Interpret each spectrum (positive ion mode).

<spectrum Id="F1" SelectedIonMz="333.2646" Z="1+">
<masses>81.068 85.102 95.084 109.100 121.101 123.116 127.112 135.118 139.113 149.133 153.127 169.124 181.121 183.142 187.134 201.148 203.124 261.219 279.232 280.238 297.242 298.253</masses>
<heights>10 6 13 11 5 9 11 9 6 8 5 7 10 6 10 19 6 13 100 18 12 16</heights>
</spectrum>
Likely formula C18H36O5 ([M+H]+, ion C18H37O5+). Likely class: Fatty Acyls. Eluted at 4.7 min.
Candidates for C18H36O5 [M+H]+, with the chance of each: 10,11,12-trihydroxyoctadecanoic acid, CCCCCCC(O)C(O)C(O)CCCCCCCCC(=O)O (0.09) | 9,11,12-trihydroxyoctadecanoic acid, CCCCCCC(O)C(O)CC(O)CCCCCCCC(=O)O (0.04) | 9,10,12-trihydroxyoctadecanoic acid, CCCCCCC(O)CC(O)C(O)CCCCCCCC(=O)O (0.04) | Isophloionolic acid, O=C(O)CCCCCCCC(O)C(O)CCCCCCCCO (0.03) | none of these (0.80)
Assigned peaks: m/z 95.084 C7H11+ | m/z 109.100 C8H13+ | m/z 121.101 C9H13+ | m/z 123.116 C9H15+ | m/z 127.112 C8H15O+ | m/z 149.133 C11H17+ (loss of C7H20O5) | m/z 153.127 C10H17O+ (loss of C8H20O4) | m/z 201.148 C11H21O3+ (loss of C7H16O2) | m/z 279.232 C18H31O2+ (loss of 3 H2O) | m/z 297.242 C18H33O3+ (loss of 2 H2O)

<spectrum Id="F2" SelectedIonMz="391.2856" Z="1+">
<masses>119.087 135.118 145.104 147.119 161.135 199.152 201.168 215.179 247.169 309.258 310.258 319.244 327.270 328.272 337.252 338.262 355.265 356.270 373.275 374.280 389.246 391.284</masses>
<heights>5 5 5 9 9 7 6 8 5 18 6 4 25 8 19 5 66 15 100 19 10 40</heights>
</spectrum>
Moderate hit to 12-Ketolithocholic acid, CC(CCC(=O)O)C1CCC2C3CCC4CC(O)CCC4(C)C3CC(=O)C12C; C24H38O4 as [M+H]+. The formula is firmer than the structure. Class: Steroids and steroid derivatives. Eluted at 4.9 min.
Assigned peaks: m/z 215.179 C16H23+ (loss of C8H16O4) | m/z 247.169 C16H23O2+ (loss of C8H16O2) | m/z 309.258 C23H33+ (loss of CH6O4) | m/z 327.270 C23H35O+ (loss of CH2O2 + H2O) | m/z 337.252 C24H33O+ (loss of 3 H2O) | m/z 355.265 C24H35O2+ (loss of 2 H2O) | m/z 373.275 C24H37O3+ (loss of H2O) | m/z 391.284 precursor

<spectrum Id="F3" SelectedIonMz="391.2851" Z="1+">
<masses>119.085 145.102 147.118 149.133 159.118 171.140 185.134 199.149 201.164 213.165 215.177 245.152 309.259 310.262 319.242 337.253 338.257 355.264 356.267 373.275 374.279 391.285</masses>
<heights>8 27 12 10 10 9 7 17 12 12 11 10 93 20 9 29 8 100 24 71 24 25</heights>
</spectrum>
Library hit: 12-Ketolithocholic acid; C24H38O4; [M+H]+; CC(CCC(=O)O)C1CCC2C3CCC4CC(O)CCC4(C)C3CC(=O)C12C. A positional isomer or stereoisomer could give the same spectrum. Class: Steroids and steroid derivatives. Eluted at 5.0 min.
Assigned peaks: m/z 119.085 C9H11+ | m/z 145.102 C11H13+ | m/z 147.118 C11H15+ | m/z 199.149 C15H19+ (loss of C9H20O4) | m/z 201.164 C15H21+ (loss of C9H18O4) | m/z 245.152 C16H21O2+ (loss of C8H18O2) | m/z 309.259 C23H33+ (loss of CH6O4) | m/z 319.242 C24H31+ (loss of H8O4) | m/z 337.253 C24H33O+ (loss of 3 H2O) | m/z 355.264 C24H35O2+ (loss of 2 H2O) | m/z 373.275 C24H37O3+ (loss of H2O) | m/z 391.285 precursor

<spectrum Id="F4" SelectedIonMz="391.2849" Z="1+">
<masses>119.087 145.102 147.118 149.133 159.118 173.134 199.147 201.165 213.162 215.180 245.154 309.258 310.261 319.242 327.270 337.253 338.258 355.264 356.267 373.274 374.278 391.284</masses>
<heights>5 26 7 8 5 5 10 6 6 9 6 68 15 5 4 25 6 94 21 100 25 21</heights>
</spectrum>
Formula C24H38O4, ion [M+H]+. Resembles 12-Ketolithocholic acid (CC(CCC(=O)O)C1CCC2C3CCC4CC(O)CCC4(C)C3CC(=O)C12C) but not peak for peak; possibly an isomer. (Lipids and lipid-like molecules > Steroids and steroid derivatives). Eluted at 5.1 min.
Assigned peaks: m/z 149.133 C11H17+ | m/z 199.147 C15H19+ (loss of C9H20O4) | m/z 201.165 C15H21+ (loss of C9H18O4) | m/z 215.180 C16H23+ (loss of C8H16O4) | m/z 245.154 C16H21O2+ (loss of C8H18O2) | m/z 309.258 C23H33+ (loss of CH6O4) | m/z 319.242 C24H31+ (loss of H8O4) | m/z 337.253 C24H33O+ (loss of 3 H2O) | m/z 355.264 C24H35O2+ (loss of 2 H2O) | m/z 373.274 C24H37O3+ (loss of H2O) | m/z 391.284 precursor

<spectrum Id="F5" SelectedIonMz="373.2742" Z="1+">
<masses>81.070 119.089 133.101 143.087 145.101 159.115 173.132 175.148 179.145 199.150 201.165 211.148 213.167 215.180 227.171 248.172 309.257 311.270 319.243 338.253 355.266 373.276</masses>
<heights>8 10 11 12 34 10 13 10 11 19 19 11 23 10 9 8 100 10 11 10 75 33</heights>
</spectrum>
Ion formula C24H37O3+; adduct and structure open. Likely class: Steroids and steroid derivatives. Eluted at 5.1 min.
Candidates, with the chance of each: 12-Ketolithocholic acid, CC(CCC(=O)O)C1CCC2C3CCC4CC(O)CCC4(C)C3CC(=O)C12C as [M+H-H2O]+ (0.10) | CC(CCC(=O)O)C1CCC2C3CCC4C=CCCC4(C)C3CC(=O)C12C as [M+H]+ (in silico) (0.03) | none of these (0.87)
Assigned peaks: m/z 81.070 C6H9+ | m/z 145.101 C11H13+ | m/z 159.115 C12H15+ | m/z 173.132 C13H17+ | m/z 175.148 C13H19+ (loss of C11H18O3) | m/z 211.148 C16H19+ (loss of C8H18O3) | m/z 215.180 C16H23+ (loss of C8H14O3) | m/z 309.257 C23H33+ (loss of CH2O2 + H2O) | m/z 319.243 C24H31+ (loss of 3 H2O) | m/z 373.276 precursor

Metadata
Source: Homo sapiens
Acquired on: maXis
Study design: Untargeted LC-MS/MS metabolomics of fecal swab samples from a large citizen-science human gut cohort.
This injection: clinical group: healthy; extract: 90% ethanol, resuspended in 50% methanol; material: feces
Title: AmericanGut3K dataset
Keywords: Fecal
